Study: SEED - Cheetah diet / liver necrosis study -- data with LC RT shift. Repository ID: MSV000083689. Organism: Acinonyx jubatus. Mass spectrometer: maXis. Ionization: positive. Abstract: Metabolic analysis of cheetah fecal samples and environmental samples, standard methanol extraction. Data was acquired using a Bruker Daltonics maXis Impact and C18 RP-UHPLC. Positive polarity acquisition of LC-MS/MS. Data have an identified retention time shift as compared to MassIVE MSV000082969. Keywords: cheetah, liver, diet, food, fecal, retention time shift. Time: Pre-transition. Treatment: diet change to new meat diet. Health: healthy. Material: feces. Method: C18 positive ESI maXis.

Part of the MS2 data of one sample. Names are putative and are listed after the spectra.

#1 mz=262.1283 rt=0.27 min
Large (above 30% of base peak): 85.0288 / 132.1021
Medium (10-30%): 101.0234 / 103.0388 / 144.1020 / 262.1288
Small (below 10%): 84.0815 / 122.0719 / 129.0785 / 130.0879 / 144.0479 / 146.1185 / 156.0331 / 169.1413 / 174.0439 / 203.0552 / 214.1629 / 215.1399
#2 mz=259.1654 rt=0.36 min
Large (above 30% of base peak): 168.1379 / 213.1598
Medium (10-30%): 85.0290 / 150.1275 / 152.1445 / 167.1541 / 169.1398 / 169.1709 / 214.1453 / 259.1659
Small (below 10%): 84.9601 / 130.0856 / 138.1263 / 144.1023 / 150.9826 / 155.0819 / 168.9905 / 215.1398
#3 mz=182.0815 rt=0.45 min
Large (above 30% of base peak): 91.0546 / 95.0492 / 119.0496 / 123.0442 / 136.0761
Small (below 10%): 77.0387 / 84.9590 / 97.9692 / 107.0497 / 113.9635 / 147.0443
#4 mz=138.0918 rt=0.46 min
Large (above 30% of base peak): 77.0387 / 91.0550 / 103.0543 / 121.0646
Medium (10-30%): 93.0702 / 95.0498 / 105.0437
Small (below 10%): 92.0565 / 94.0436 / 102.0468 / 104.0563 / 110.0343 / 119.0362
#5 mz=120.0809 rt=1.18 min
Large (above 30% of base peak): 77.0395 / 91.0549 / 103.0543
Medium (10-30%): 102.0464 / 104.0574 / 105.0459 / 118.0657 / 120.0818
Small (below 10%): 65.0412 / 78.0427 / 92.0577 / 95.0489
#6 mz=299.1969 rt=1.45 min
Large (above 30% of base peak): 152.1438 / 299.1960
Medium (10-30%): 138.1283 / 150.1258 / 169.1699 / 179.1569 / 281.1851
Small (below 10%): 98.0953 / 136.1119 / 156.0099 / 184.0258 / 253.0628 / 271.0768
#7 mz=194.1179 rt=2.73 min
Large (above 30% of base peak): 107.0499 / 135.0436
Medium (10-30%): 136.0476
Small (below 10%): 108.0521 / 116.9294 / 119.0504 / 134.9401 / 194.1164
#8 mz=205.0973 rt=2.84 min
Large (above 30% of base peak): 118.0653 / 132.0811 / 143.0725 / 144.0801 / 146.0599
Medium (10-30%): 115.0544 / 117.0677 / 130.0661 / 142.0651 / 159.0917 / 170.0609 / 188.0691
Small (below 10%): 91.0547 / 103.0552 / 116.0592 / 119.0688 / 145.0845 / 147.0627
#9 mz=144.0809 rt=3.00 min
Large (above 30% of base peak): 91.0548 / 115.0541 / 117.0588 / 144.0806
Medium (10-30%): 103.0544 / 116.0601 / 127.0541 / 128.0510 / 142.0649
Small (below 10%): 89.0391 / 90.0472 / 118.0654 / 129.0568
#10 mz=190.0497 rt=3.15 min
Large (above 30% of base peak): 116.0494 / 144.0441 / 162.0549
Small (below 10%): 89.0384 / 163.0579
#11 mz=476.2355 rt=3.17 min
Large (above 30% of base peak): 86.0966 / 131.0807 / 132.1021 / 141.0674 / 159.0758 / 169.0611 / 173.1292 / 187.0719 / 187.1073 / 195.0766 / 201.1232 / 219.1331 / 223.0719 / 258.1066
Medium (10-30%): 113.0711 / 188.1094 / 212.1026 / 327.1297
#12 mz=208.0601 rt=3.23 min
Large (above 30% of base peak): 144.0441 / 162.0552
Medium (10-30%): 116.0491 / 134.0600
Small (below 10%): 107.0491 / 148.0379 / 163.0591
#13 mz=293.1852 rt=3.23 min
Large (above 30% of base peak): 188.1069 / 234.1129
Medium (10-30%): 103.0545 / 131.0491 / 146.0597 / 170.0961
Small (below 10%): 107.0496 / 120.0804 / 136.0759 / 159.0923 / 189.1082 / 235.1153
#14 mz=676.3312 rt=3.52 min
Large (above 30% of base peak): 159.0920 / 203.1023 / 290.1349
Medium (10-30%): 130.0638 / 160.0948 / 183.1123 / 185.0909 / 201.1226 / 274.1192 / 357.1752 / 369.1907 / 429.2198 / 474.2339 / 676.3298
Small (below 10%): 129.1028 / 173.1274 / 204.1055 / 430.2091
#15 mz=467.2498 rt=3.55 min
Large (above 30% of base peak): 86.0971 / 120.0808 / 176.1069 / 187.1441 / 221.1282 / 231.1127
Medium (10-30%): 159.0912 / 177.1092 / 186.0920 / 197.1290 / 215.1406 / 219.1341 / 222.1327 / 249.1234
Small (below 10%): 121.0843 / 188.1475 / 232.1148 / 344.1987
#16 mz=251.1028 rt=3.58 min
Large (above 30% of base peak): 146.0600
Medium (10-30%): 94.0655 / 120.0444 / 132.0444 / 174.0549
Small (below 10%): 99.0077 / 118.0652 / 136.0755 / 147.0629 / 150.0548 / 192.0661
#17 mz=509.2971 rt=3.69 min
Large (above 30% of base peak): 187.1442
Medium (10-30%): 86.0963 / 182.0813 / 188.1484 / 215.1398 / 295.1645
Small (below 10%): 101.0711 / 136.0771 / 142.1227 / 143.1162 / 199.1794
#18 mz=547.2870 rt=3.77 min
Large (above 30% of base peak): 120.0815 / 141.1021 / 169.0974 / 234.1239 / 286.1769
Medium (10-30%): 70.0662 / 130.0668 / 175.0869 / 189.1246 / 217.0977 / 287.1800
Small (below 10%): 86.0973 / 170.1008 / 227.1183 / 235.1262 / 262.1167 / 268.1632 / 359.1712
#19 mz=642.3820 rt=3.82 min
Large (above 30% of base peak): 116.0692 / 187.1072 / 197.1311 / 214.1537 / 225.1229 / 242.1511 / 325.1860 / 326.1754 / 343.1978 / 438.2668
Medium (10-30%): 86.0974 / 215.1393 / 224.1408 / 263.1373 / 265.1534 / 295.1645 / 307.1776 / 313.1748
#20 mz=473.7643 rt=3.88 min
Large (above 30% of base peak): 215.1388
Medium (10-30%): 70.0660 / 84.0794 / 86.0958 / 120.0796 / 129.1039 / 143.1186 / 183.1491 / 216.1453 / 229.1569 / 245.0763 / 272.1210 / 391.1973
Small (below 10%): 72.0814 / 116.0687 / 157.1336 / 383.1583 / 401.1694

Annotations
1 (262.1283): [M+H]+ of CAR 4:1;O2, C11H19NO6 (rule-based lipid annotation).
2 (259.1654): Likely formula C12H22N2O4 ([M+H]+, ion C12H23N2O4+).
3 (182.0815): C9H11NO3, seen as [M+H]+. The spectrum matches Tyrosine, NC(Cc1ccc(O)cc1)C(=O)O (MSI level 2). Compound class: Organic acids and derivatives / Carboxylic acids and derivatives.
4 (138.0918): The ion is C8H12NO+. Likely class: Benzene and substituted derivatives.
5 (120.0809): The ion is C8H10N+.
6 (299.1969): Likely formula C15H26N2O4 ([M+H]+, ion C15H27N2O4+). Likely class: Quinolizidines.
Structure candidates for C15H26N2O4 [M+H]+, most likely first: O=C(O)CCC(O)C(=O)NCC1CCCN2CCCCC12 (in silico), p=0.16 | O=C(CC(O)CO)C(=O)NCC1CCCN2CCCCC12 (in silico), p=0.03 | none of these, p=0.81
7 (194.1179): The ion is C11H16NO2+.
Structure candidates, most likely first: (4-carboxyphenyl)methyl-trimethylazanium, C[N+](C)(C)Cc1ccc(C(=O)O)cc1 as [M]+, p=0.14 | 2-phenyl-2-(trimethylazaniumyl)acetate, C[N+](C)(C)C(C(=O)[O-])c1ccccc1 as [M+H]+, p=0.03 | C[N+](C)(C)CC(=O)c1ccc(O)cc1 as [M]+ (in silico), p=0.03 | none of these, p=0.80
8 (205.0973): Level 2: Tryptophan | C11H12N2O2 | [M+H]+ | NC(Cc1c[nH]c2ccccc12)C(=O)O Stereochemistry is not determined. (Indoles and derivatives)
9 (144.0809): The ion is C10H10N+. Likely class: Indoles and derivatives.
10 (190.0497): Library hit: Kynurenic acid; C10H7NO3; [M+H]+; O=C(O)c1cc(O)c2ccccc2n1. Could also be 1-oxo-1,2-dihydroisoquinoline-3-carboxylic acid (O=C(O)c1cc2ccccc2c(=O)[nH]1). (Quinolines and derivatives)
11 (476.2355): Likely formula C19H33N5O9 ([M+H]+, ion C19H34N5O9+). Likely class: Carboxylic acids and derivatives.
12 (208.0601): Likely formula C10H9NO4 ([M+H]+, ion C10H10NO4+). Likely class: Indoles and derivatives.
Structure candidates for C10H9NO4 [M+H]+, most likely first: 2-(7-hydroxy-2-oxo-1,3-dihydroindol-3-yl)acetic acid, O=C(O)CC1C(=O)Nc2c(O)cccc21, p=0.14 | 2-(6-hydroxy-2-oxo-1,3-dihydroindol-3-yl)acetic acid, O=C(O)CC1C(=O)Nc2cc(O)ccc21, p=0.05 | 2-(5-hydroxy-2-oxo-1,3-dihydroindol-3-yl)acetic acid, O=C(O)CC1C(=O)Nc2ccc(O)cc21 (in silico), p=0.03 | none of these, p=0.78
13 (293.1852): Likely formula C16H25N2O3 ([M]+, ion C16H25N2O3+). Likely class: Carboxylic acids and derivatives.
Structure candidates for C16H25N2O3 [M]+, most likely first: C[N+](C)(C)CCCC(=O)NC(Cc1ccccc1)C(=O)O (in silico), p=0.22 | none of these, p=0.78
14 (676.3312): Likely formula C31H45N7O10 ([M+H]+, ion C31H46N7O10+). Likely class: Polypeptides.
Structure candidates for C31H45N7O10 [M+H]+, most likely first: CC(C)C(N)C(=O)NC(C(=O)NC(Cc1c[nH]c2ccccc12)C(=O)NC(CO)C(=O)N1CCCC1C(=O)NC(CO)C(=O)O)C(C)O (in silico), p=0.19 | none of these, p=0.81
15 (467.2498): Likely formula C22H34N4O7 ([M+H]+, ion C22H35N4O7+). Likely class: Polypeptides.
Structure candidates for C22H34N4O7 [M+H]+, most likely first: CC(C)CC(NC(=O)C(NC(=O)C(N)Cc1ccccc1)C(C)O)C(=O)NC(CO)C(=O)O (in silico), p=0.16 | CCC(C)C(NC(=O)C(NC(=O)C(N)Cc1ccccc1)C(C)O)C(=O)NC(CO)C(=O)O (in silico), p=0.07 | none of these, p=0.77
16 (251.1028): C12H14N2O4, [M+H]+: CC(=O)NC(CC(=O)c1ccccc1N)C(=O)O or an isomer (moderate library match).
17 (509.2971): Likely formula C25H40N4O7 ([M+H]+, ion C25H41N4O7+). Likely class: Polypeptides.
Structure candidates for C25H40N4O7 [M+H]+, most likely first: CCC(C)C(NC(=O)C(N)C(C)O)C(=O)NC(CC(C)C)C(=O)NC(Cc1ccc(O)cc1)C(=O)O (in silico), p=0.07 | CC(C)CC(NC(=O)C(CC(C)C)NC(=O)C(N)C(C)O)C(=O)NC(Cc1ccc(O)cc1)C(=O)O (in silico), p=0.04 | none of these, p=0.89
18 (547.2870): Fragment formulas: 286.1769 C13H24N3O4+, 169.0974 C8H13N2O2+. Likely formula C26H38N6O7 ([M+H]+, ion C26H39N6O7+). Likely class: Polypeptides.
Structure candidates for C26H38N6O7 [M+H]+, most likely first: CC(NC(=O)C1CCCN1C(=O)C(Cc1ccccc1)NC(=O)C(N)CC(N)=O)C(=O)NC(C(=O)O)C(C)C (in silico), p=0.23 | none of these, p=0.77
19 (642.3820): Assigned ions: 343.1978 C15H27N4O5+, 325.1860 C14H29O8+, 187.1072 C8H15N2O3+. Likely formula C29H51N7O9 ([M+H]+, ion C29H52N7O9+).
20 (473.7643): Unassigned.
